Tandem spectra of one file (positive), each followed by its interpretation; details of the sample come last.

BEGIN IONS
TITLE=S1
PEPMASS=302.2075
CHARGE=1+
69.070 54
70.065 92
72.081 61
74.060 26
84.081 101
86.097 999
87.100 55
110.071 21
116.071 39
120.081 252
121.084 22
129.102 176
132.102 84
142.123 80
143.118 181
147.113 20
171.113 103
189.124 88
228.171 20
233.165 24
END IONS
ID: Ion C14H28N3O4+, likely [M+H]+ of C14H27N3O4; structure open. RT = 2.1 min.
Peak assignments: 69.070 = C5H9+; 70.065 = C4H8N+; 72.081 = C4H10N+; 84.081 = C5H10N+; 86.097 = C5H12N+; 132.102 = C6H14NO2+; 142.123 = C8H16NO+; 143.118 = C7H15N2O+; 171.113 = C8H15N2O2+; 189.124 = C8H17N2O3+

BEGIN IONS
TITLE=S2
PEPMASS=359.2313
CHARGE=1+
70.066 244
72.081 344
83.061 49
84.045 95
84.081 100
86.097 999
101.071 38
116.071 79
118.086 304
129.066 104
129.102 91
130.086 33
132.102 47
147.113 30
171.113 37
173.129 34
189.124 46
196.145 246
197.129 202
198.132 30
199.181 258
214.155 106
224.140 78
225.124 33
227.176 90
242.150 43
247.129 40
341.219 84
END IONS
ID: Ion C16H31N4O5+, likely [M+H]+ of C16H30N4O5; structure open. RT = 1.5 min.
Candidates for C16H30N4O5 [M+H]+, with the chance of each: Gln-Leu-Val, CC(C)CC(NC(=O)C(N)CCC(N)=O)C(=O)NC(C(=O)O)C(C)C, p=12%; Gln-Ile-Val, CCC(C)C(NC(=O)C(N)CCC(N)=O)C(=O)NC(C(=O)O)C(C)C, p=8%; other, p=80%
Peak assignments: 70.066 = C4H8N+; 72.081 = C4H10N+; 83.061 = C4H7N2+; 84.045 = C4H6NO+; 84.081 = C5H10N+; 86.097 = C5H12N+; 116.071 = C5H10NO2+; 118.086 = C5H12NO2+; 129.066 = C5H9N2O2+; 132.102 = C6H14NO2+; 189.124 = C8H17N2O3+; 196.145 = C10H18N3O+; 197.129 = C10H17N2O2+; 199.181 = C11H23N2O+; 214.155 = C10H20N3O2+; 224.140 = C11H18N3O2+; 227.176 = C12H23N2O2+; 242.150 = C11H20N3O3+; 247.129 = C10H19N2O5+; 341.219 = C16H29N4O4+ (H2O lost)

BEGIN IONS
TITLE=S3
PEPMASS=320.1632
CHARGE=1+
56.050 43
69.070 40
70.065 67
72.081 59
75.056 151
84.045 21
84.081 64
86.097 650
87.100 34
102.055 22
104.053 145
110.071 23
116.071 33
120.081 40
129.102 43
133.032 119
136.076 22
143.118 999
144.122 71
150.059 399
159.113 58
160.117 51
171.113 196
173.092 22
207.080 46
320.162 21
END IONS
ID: Ion C13H26N3O4S+, likely [M+H]+ of C13H25N3O4S; structure open. RT = 1.7 min.
Candidates for C13H25N3O4S [M+H]+, with the chance of each: Gly-Ile-Met, CCC(C)C(NC(=O)CN)C(=O)NC(CCSC)C(=O)O, p=18%; other, p=82%
Peak assignments: 56.050 = C3H6N+; 70.065 = C4H8N+; 72.081 = C4H10N+; 75.056 = C2H7N2O+; 84.081 = C5H10N+; 86.097 = C5H12N+; 104.053 = C4H10NS+; 133.032 = C5H9O2S+; 143.118 = C7H15N2O+; 150.059 = C5H12NO2S+; 159.113 = C7H15N2O2+; 171.113 = C8H15N2O2+; 207.080 = C7H15N2O3S+; 320.162 = C13H26N3O4S+ (precursor)

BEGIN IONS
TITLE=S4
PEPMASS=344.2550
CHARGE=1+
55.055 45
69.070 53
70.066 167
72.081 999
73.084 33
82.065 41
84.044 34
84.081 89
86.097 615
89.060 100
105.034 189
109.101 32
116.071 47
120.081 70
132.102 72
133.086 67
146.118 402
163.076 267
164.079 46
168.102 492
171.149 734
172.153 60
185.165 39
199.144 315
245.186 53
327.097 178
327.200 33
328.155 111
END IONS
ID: Ion C17H34N3O4+, likely [M+H]+ of C17H33N3O4; structure open. Class: Polypeptides. RT = 2.7 min.
Candidates for C17H33N3O4 [M+H]+, with the chance of each: CCC(C)C(NC(=O)C(NC(=O)C(N)C(C)C)C(C)C)C(=O)OC (in silico), p=10%; other, p=90%
Peak assignments: 55.055 = C4H7+; 69.070 = C5H9+; 70.066 = C4H8N+; 72.081 = C4H10N+; 82.065 = C5H8N+; 84.081 = C5H10N+; 86.097 = C5H12N+; 105.034 = C7H5O+; 116.071 = C5H10NO2+; 132.102 = C6H14NO2+; 146.118 = C7H16NO2+; 163.076 = C10H11O2+; 168.102 = C9H14NO2+; 171.149 = C9H19N2O+; 199.144 = C10H19N2O2+; 245.186 = C12H25N2O3+ (C5H9NO lost)

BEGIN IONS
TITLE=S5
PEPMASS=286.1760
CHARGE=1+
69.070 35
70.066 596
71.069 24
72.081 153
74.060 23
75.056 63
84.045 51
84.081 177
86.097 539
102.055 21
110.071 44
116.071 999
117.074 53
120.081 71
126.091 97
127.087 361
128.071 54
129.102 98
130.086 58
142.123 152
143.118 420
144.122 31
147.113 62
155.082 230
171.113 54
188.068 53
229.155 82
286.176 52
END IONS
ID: Ion C13H24N3O4+, likely [M+H]+ of C13H23N3O4; structure open. Class: Carboxylic acids and derivatives. RT = 1.5 min.
Candidates for C13H23N3O4 [M+H]+, with the chance of each: Gly-Ile-Pro, CCC(C)C(NC(=O)CN)C(=O)N1CCCC1C(=O)O, p=46%; Gly-Leu-Pro, CC(C)CC(NC(=O)CN)C(=O)N1CCCC1C(=O)O, p=4%; other, p=50%
Peak assignments: 70.066 = C4H8N+; 72.081 = C4H10N+; 75.056 = C2H7N2O+; 84.045 = C4H6NO+; 84.081 = C5H10N+; 86.097 = C5H12N+; 110.071 = C5H8N3+; 116.071 = C5H10NO2+; 126.091 = C7H12NO+; 127.087 = C6H11N2O+; 128.071 = C6H10NO2+; 130.086 = C6H12NO2+; 142.123 = C8H16NO+; 143.118 = C7H15N2O+; 147.113 = C6H15N2O2+; 155.082 = C7H11N2O2+; 171.113 = C8H15N2O2+; 229.155 = C11H21N2O3+ (C2H3NO lost); 286.176 = C13H24N3O4+ (precursor)

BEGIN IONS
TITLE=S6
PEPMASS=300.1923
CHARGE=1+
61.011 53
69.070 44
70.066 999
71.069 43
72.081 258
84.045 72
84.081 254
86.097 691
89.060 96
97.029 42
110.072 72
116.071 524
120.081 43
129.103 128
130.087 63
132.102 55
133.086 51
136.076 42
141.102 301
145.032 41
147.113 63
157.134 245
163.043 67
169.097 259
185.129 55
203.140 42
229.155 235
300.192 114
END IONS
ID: Ion C14H26N3O4+, likely [M+H]+ of C14H25N3O4; structure open. Class: Carboxylic acids and derivatives. RT = 1.4 min.
Candidates for C14H25N3O4 [M+H]+, with the chance of each: Ala-Ile-Pro, CCC(C)C(NC(=O)C(C)N)C(=O)N1CCCC1C(=O)O, p=17%; Ile-Ala-Pro, CCC(C)C(N)C(=O)NC(C)C(=O)N1CCCC1C(=O)O, p=7%; Leu-Ala-Pro, CC(C)CC(N)C(=O)NC(C)C(=O)N1CCCC1C(=O)O, p=6%; other, p=70%
Peak assignments: 69.070 = C5H9+; 70.066 = C4H8N+; 72.081 = C4H10N+; 84.045 = C4H6NO+; 84.081 = C5H10N+; 86.097 = C5H12N+; 97.029 = C5H5O2+; 110.072 = C5H8N3+; 116.071 = C5H10NO2+; 130.087 = C6H12NO2+; 132.102 = C6H14NO2+; 136.076 = C8H10NO+; 141.102 = C7H13N2O+; 147.113 = C6H15N2O2+; 157.134 = C8H17N2O+; 169.097 = C8H13N2O2+; 185.129 = C9H17N2O2+; 203.140 = C9H19N2O3+ (C5H7NO lost); 229.155 = C11H21N2O3+ (C3H5NO lost); 300.192 = C14H26N3O4+ (precursor)

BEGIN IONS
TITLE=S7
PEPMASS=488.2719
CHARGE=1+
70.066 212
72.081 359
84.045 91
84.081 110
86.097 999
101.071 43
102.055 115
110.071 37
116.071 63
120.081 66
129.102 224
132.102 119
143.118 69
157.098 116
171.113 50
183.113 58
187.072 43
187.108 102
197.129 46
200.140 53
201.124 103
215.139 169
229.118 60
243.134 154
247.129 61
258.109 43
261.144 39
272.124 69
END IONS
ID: Ion C21H38N5O8+, likely [M+H]+ of C21H37N5O8; structure open. RT = 2.0 min.
Peak assignments: 70.066 = C4H8N+; 72.081 = C4H10N+; 84.045 = C4H6NO+; 84.081 = C5H10N+; 86.097 = C5H12N+; 101.071 = C4H9N2O+; 102.055 = C4H8NO2+; 116.071 = C5H10NO2+; 132.102 = C6H14NO2+; 143.118 = C7H15N2O+; 157.098 = C7H13N2O2+; 171.113 = C8H15N2O2+; 183.113 = C9H15N2O2+; 187.072 = C7H11N2O4+; 187.108 = C8H15N2O3+; 197.129 = C10H17N2O2+; 200.140 = C9H18N3O2+; 201.124 = C9H17N2O3+; 215.139 = C10H19N2O3+; 229.118 = C10H17N2O4+; 243.134 = C11H19N2O4+; 247.129 = C10H19N2O5+; 258.109 = C10H16N3O5+; 272.124 = C11H18N3O5+

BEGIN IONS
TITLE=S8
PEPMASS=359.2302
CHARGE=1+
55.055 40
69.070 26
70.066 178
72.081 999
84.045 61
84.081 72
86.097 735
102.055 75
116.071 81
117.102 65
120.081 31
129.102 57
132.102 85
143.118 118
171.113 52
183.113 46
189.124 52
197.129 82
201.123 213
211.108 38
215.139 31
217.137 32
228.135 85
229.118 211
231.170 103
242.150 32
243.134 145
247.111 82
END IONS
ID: Ion C16H31N4O5+, likely [M+H]+ of C16H30N4O5; structure open. RT = 1.9 min.
Peak assignments: 55.055 = C4H7+; 70.066 = C4H8N+; 72.081 = C4H10N+; 84.045 = C4H6NO+; 84.081 = C5H10N+; 86.097 = C5H12N+; 102.055 = C4H8NO2+; 116.071 = C5H10NO2+; 117.102 = C5H13N2O+; 132.102 = C6H14NO2+; 143.118 = C7H15N2O+; 171.113 = C8H15N2O2+; 183.113 = C9H15N2O2+; 189.124 = C8H17N2O3+; 197.129 = C10H17N2O2+; 201.123 = C9H17N2O3+; 228.135 = C10H18N3O3+; 229.118 = C10H17N2O4+; 231.170 = C11H23N2O3+; 243.134 = C11H19N2O4+

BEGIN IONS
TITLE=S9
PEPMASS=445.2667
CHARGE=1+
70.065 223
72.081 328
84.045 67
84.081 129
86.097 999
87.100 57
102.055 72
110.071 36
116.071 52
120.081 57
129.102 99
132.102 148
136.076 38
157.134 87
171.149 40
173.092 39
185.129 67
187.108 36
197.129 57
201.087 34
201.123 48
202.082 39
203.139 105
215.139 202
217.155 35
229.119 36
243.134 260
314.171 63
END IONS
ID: Ion C20H37N4O7+, likely [M+H]+ of C20H36N4O7; structure open. RT = 2.1 min.
Candidates for C20H36N4O7 [M+H]+, with the chance of each: CCC(C)C(NC(=O)C(C)NC(=O)C(CCC(=O)O)NC(=O)C(N)CC(C)C)C(=O)O (in silico), p=10%; other, p=90%
Peak assignments: 70.065 = C4H8N+; 72.081 = C4H10N+; 84.045 = C4H6NO+; 84.081 = C5H10N+; 86.097 = C5H12N+; 102.055 = C4H8NO2+; 116.071 = C5H10NO2+; 132.102 = C6H14NO2+; 157.134 = C8H17N2O+; 185.129 = C9H17N2O2+; 197.129 = C10H17N2O2+; 201.123 = C9H17N2O3+; 203.139 = C9H19N2O3+; 215.139 = C10H19N2O3+; 243.134 = C11H19N2O4+; 314.171 = C14H24N3O5+

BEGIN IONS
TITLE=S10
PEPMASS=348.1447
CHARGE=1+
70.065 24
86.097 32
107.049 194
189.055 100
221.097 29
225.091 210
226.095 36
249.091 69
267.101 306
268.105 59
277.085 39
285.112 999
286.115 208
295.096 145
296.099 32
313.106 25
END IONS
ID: Ion C18H22NO6+, likely [M+NH4]+ of C18H18O6; structure open. RT = 2.8 min.
Peak assignments: 107.049 = C7H7O+; 189.055 = C11H9O3+; 225.091 = C15H13O2+; 249.091 = C17H13O2+ (CH9NO4 lost); 267.101 = C17H15O3+ (CH7NO3 lost); 285.112 = C17H17O4+ (CH5NO2 lost); 295.096 = C18H15O4+ (2 H2O + NH3 lost)

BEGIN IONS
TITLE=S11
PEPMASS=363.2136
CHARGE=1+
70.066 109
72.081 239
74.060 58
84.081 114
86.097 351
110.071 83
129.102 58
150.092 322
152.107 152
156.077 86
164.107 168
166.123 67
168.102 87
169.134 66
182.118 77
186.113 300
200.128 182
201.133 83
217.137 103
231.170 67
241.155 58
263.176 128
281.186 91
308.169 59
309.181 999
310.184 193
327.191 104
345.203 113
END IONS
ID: Ion C16H31N2O7+, likely [M+H]+ of C16H30N2O7; structure open. Class: Carboxylic acids and derivatives. RT = 1.3 min.
Peak assignments: 70.066 = C4H8N+; 72.081 = C4H10N+; 74.060 = C3H8NO+; 84.081 = C5H10N+; 86.097 = C5H12N+; 150.092 = C9H12NO+; 152.107 = C9H14NO+; 164.107 = C10H14NO+; 166.123 = C10H16NO+; 168.102 = C9H14NO2+; 169.134 = C9H17N2O+; 182.118 = C10H16NO2+; 186.113 = C9H16NO3+; 200.128 = C10H18NO3+; 231.170 = C11H23N2O3+; 241.155 = C12H21N2O3+; 263.176 = C15H23N2O2+; 281.186 = C15H25N2O3+ (CH6O4 lost); 309.181 = C16H25N2O4+ (3 H2O lost); 327.191 = C16H27N2O5+ (2 H2O lost); 345.203 = C16H29N2O6+ (H2O lost)

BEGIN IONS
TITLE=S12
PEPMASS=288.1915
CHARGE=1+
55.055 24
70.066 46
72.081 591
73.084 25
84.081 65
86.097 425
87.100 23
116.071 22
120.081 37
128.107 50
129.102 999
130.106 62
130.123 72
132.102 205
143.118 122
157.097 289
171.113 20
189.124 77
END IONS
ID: Ion C13H26N3O4+, likely [M+H]+ of C13H25N3O4; structure open. Class: Carboxylic acids and derivatives. RT = 1.8 min.
Candidates for C13H25N3O4 [M+H]+, with the chance of each: Gly-Val-Leu, CC(C)CC(NC(=O)C(NC(=O)CN)C(C)C)C(=O)O, p=32%; Gly-Val-Ile, CCC(C)C(NC(=O)C(NC(=O)CN)C(C)C)C(=O)O, p=7%; other, p=61%
Peak assignments: 70.066 = C4H8N+; 72.081 = C4H10N+; 84.081 = C5H10N+; 86.097 = C5H12N+; 128.107 = C7H14NO+; 130.123 = C7H16NO+; 132.102 = C6H14NO2+; 143.118 = C7H15N2O+; 157.097 = C7H13N2O2+; 189.124 = C8H17N2O3+ (C5H9NO lost)

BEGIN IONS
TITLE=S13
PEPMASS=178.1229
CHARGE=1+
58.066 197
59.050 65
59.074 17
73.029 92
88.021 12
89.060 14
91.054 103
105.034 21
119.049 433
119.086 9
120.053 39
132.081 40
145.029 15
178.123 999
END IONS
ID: Ion formula C11H16NO+; adduct and structure open. RT = 2.9 min.
Candidates for C11H16NO [M]+, with the chance of each: (3-formylphenyl)methyl-trimethylazanium, C[N+](C)(C)Cc1cccc(C=O)c1, p=34%; (2-formylphenyl)methyl-trimethylazanium, C[N+](C)(C)Cc1ccccc1C=O, p=27%; trimethyl(phenacyl)azanium, C[N+](C)(C)CC(=O)c1ccccc1, p=16%; (4-formylphenyl)methyl-trimethylazanium, C[N+](C)(C)Cc1ccc(C=O)cc1, p=4%; other, p=19%
Peak assignments: 58.066 = C3H8N+; 59.050 = C3H7O+; 91.054 = C7H7+ (C4H9NO lost); 105.034 = C7H5O+ (C4H11N lost); 119.049 = C8H7O+ (C3H9N lost); 132.081 = C9H10N+ (C2H6O lost); 178.123 = C11H16NO+ (precursor)

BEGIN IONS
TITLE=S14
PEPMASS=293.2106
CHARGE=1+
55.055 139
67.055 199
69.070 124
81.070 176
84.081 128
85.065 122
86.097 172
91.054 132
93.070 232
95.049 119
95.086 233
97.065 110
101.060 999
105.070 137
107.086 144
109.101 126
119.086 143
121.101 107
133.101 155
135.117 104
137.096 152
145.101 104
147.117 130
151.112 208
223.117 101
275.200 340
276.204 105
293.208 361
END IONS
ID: Level 4: C18H29O3+. RT = 3.2 min.
Peak assignments: 55.055 = C4H7+; 67.055 = C5H7+; 69.070 = C5H9+; 81.070 = C6H9+; 85.065 = C5H9O+; 91.054 = C7H7+; 93.070 = C7H9+; 95.049 = C6H7O+; 95.086 = C7H11+; 97.065 = C6H9O+; 101.060 = C5H9O2+; 105.070 = C8H9+; 107.086 = C8H11+; 109.101 = C8H13+; 119.086 = C9H11+; 121.101 = C9H13+; 133.101 = C10H13+; 135.117 = C10H15+; 137.096 = C9H13O+; 145.101 = C11H13+; 147.117 = C11H15+; 151.112 = C10H15O+; 275.200 = C18H27O2+ (H2O lost); 293.208 = C18H29O3+ (precursor)

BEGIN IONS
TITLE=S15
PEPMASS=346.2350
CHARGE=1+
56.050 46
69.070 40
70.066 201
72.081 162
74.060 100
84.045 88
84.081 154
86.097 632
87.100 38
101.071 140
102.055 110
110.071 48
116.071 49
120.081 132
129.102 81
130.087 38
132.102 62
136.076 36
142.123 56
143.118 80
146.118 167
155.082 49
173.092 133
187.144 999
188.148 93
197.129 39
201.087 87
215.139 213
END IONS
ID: Ion C16H32N3O5+, likely [M+H]+ of C16H31N3O5; structure open. RT = 2.1 min.
Peak assignments: 56.050 = C3H6N+; 70.066 = C4H8N+; 72.081 = C4H10N+; 74.060 = C3H8NO+; 84.045 = C4H6NO+; 84.081 = C5H10N+; 86.097 = C5H12N+; 101.071 = C4H9N2O+; 102.055 = C4H8NO2+; 110.071 = C5H8N3+; 116.071 = C5H10NO2+; 132.102 = C6H14NO2+; 142.123 = C8H16NO+; 143.118 = C7H15N2O+; 146.118 = C7H16NO2+; 155.082 = C7H11N2O2+; 173.092 = C7H13N2O3+; 187.144 = C9H19N2O2+; 201.087 = C8H13N2O4+; 215.139 = C10H19N2O3+

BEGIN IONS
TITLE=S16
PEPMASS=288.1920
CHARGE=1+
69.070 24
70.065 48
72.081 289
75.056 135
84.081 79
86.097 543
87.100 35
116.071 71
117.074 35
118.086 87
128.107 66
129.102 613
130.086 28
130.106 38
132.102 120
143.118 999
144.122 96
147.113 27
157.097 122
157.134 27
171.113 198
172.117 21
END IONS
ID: Ion C13H26N3O4+, likely [M+H]+ of C13H25N3O4; structure open. RT = 1.6 min.
Candidates for C13H25N3O4 [M+H]+, with the chance of each: Gly-Ile-Val, CCC(C)C(NC(=O)CN)C(=O)NC(C(=O)O)C(C)C, p=23%; Gly-Leu-Val, CC(C)CC(NC(=O)CN)C(=O)NC(C(=O)O)C(C)C, p=7%; other, p=70%
Peak assignments: 70.065 = C4H8N+; 72.081 = C4H10N+; 75.056 = C2H7N2O+; 84.081 = C5H10N+; 86.097 = C5H12N+; 116.071 = C5H10NO2+; 118.086 = C5H12NO2+; 128.107 = C7H14NO+; 132.102 = C6H14NO2+; 143.118 = C7H15N2O+; 157.097 = C7H13N2O2+; 171.113 = C8H15N2O2+

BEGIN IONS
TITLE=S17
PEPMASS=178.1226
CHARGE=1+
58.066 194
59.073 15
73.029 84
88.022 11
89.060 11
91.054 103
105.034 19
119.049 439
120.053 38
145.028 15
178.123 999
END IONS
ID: Ion formula C11H16NO+; adduct and structure open. RT = 3.1 min.
Candidates for C11H16NO [M]+, with the chance of each: (3-formylphenyl)methyl-trimethylazanium, C[N+](C)(C)Cc1cccc(C=O)c1, p=34%; (2-formylphenyl)methyl-trimethylazanium, C[N+](C)(C)Cc1ccccc1C=O, p=27%; trimethyl(phenacyl)azanium, C[N+](C)(C)CC(=O)c1ccccc1, p=16%; (4-formylphenyl)methyl-trimethylazanium, C[N+](C)(C)Cc1ccc(C=O)cc1, p=4%; other, p=19%
Peak assignments: 58.066 = C3H8N+; 91.054 = C7H7+ (C4H9NO lost); 105.034 = C7H5O+ (C4H11N lost); 119.049 = C8H7O+ (C3H9N lost); 178.123 = C11H16NO+ (precursor)

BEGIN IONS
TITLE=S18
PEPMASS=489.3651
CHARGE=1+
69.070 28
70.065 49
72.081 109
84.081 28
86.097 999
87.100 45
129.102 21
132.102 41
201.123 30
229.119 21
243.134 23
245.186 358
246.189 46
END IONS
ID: Ion formula C24H49N4O6+; adduct and structure open. Class: Carboxylic acids and derivatives. RT = 1.8 min.
Candidates for C12H24N2O3 [2M+H]+, with the chance of each: H-Leu-Ile-OH, CCC(C)C(NC(=O)C(N)CC(C)C)C(=O)O, p=27%; Leucylleucine, CC(C)CC(N)C(=O)NC(CC(C)C)C(=O)O, p=13%; Isoleucylisoleucine, CCC(C)C(N)C(=O)NC(C(=O)O)C(C)CC, p=11%; H-Ile-Leu-OH, CCC(C)C(N)C(=O)NC(CC(C)C)C(=O)O, p=9%; other, p=40%
Peak assignments: 70.065 = C4H8N+; 72.081 = C4H10N+; 86.097 = C5H12N+; 132.102 = C6H14NO2+; 245.186 = C12H25N2O3+

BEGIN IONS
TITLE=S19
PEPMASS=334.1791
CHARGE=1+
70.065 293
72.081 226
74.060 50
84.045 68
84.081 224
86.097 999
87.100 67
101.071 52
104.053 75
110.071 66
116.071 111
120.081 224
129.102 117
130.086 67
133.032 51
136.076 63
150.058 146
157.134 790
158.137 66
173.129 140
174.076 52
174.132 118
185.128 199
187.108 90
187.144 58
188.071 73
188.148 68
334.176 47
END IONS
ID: Ion C14H28N3O4S+, likely [M+H]+ of C14H27N3O4S; structure open. RT = 1.7 min.
Candidates for C14H27N3O4S [M+H]+, with the chance of each: Ala-Ile-Met, CCC(C)C(NC(=O)C(C)N)C(=O)NC(CCSC)C(=O)O, p=30%; Ala-Leu-Met, CSCCC(NC(=O)C(CC(C)C)NC(=O)C(C)N)C(=O)O, p=8%; other, p=62%
Peak assignments: 70.065 = C4H8N+; 72.081 = C4H10N+; 74.060 = C3H8NO+; 84.045 = C4H6NO+; 84.081 = C5H10N+; 86.097 = C5H12N+; 101.071 = C4H9N2O+; 104.053 = C4H10NS+; 110.071 = C5H8N3+; 116.071 = C5H10NO2+; 130.086 = C6H12NO2+; 133.032 = C5H9O2S+; 136.076 = C8H10NO+; 150.058 = C5H12NO2S+; 157.134 = C8H17N2O+; 173.129 = C8H17N2O2+; 174.076 = C7H12NO4+; 174.132 = C9H20NS+; 185.128 = C9H17N2O2+; 187.108 = C8H15N2O3+; 187.144 = C9H19N2O2+; 188.148 = C10H22NS+

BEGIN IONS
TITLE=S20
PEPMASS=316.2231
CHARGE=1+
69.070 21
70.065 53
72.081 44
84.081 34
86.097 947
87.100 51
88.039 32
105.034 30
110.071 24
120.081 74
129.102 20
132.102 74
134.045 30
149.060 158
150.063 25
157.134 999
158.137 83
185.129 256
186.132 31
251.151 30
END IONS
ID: Ion C15H30N3O4+, likely [M+H]+ of C15H29N3O4; structure open. RT = 2.1 min.
Candidates for C15H29N3O4 [M+H]+, with the chance of each: Ala-Ile-Ile, CCC(C)C(NC(=O)C(NC(=O)C(C)N)C(C)CC)C(=O)O, p=8%; Ala-Ile-Leu, CCC(C)C(NC(=O)C(C)N)C(=O)NC(CC(C)C)C(=O)O, p=6%; Ala-Leu-Ile, CCC(C)C(NC(=O)C(CC(C)C)NC(=O)C(C)N)C(=O)O, p=5%; Ala-Leu-Leu, CC(C)CC(NC(=O)C(CC(C)C)NC(=O)C(C)N)C(=O)O, p=3%; other, p=78%
Peak assignments: 70.065 = C4H8N+; 72.081 = C4H10N+; 86.097 = C5H12N+; 132.102 = C6H14NO2+; 149.060 = C9H9O2+; 157.134 = C8H17N2O+; 185.129 = C9H17N2O2+

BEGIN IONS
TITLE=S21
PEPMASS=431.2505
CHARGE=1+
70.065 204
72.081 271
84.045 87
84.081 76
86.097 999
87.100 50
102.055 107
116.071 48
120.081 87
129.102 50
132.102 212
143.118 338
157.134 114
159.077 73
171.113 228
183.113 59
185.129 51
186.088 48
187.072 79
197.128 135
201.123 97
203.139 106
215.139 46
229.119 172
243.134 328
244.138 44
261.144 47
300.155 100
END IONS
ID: Ion C19H35N4O7+, likely [M+H]+ of C19H34N4O7; structure open. Class: Polypeptides. RT = 2.1 min.
Peak assignments: 70.065 = C4H8N+; 72.081 = C4H10N+; 84.045 = C4H6NO+; 84.081 = C5H10N+; 86.097 = C5H12N+; 102.055 = C4H8NO2+; 116.071 = C5H10NO2+; 132.102 = C6H14NO2+; 143.118 = C7H15N2O+; 157.134 = C8H17N2O+; 159.077 = C6H11N2O3+; 171.113 = C8H15N2O2+; 183.113 = C9H15N2O2+; 185.129 = C9H17N2O2+; 186.088 = C7H12N3O3+; 187.072 = C7H11N2O4+; 197.128 = C10H17N2O2+; 201.123 = C9H17N2O3+; 203.139 = C9H19N2O3+; 215.139 = C10H19N2O3+; 229.119 = C10H17N2O4+; 243.134 = C11H19N2O4+; 261.144 = C11H21N2O5+; 300.155 = C13H22N3O5+

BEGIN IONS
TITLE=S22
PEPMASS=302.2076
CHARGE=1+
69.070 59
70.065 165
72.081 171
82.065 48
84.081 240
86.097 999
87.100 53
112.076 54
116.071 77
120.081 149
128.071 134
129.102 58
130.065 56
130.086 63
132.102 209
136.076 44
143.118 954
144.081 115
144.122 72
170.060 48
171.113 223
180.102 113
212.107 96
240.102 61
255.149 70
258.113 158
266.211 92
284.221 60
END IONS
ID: Ion C14H28N3O4+, likely [M+H]+ of C14H27N3O4; structure open. RT = 2.3 min.
Peak assignments: 69.070 = C5H9+; 70.065 = C4H8N+; 72.081 = C4H10N+; 82.065 = C5H8N+; 84.081 = C5H10N+; 86.097 = C5H12N+; 112.076 = C6H10NO+; 116.071 = C5H10NO2+; 128.071 = C6H10NO2+; 130.065 = C9H8N+; 130.086 = C6H12NO2+; 132.102 = C6H14NO2+; 136.076 = C8H10NO+; 143.118 = C7H15N2O+; 144.081 = C10H10N+; 171.113 = C8H15N2O2+

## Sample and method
Organism or sample type: Mus musculus
MS platform: Q Exactive
Method: C18 UHPLC, Q Exactive, positive mode
Strain: C57BL/6N
Material: feces
Title: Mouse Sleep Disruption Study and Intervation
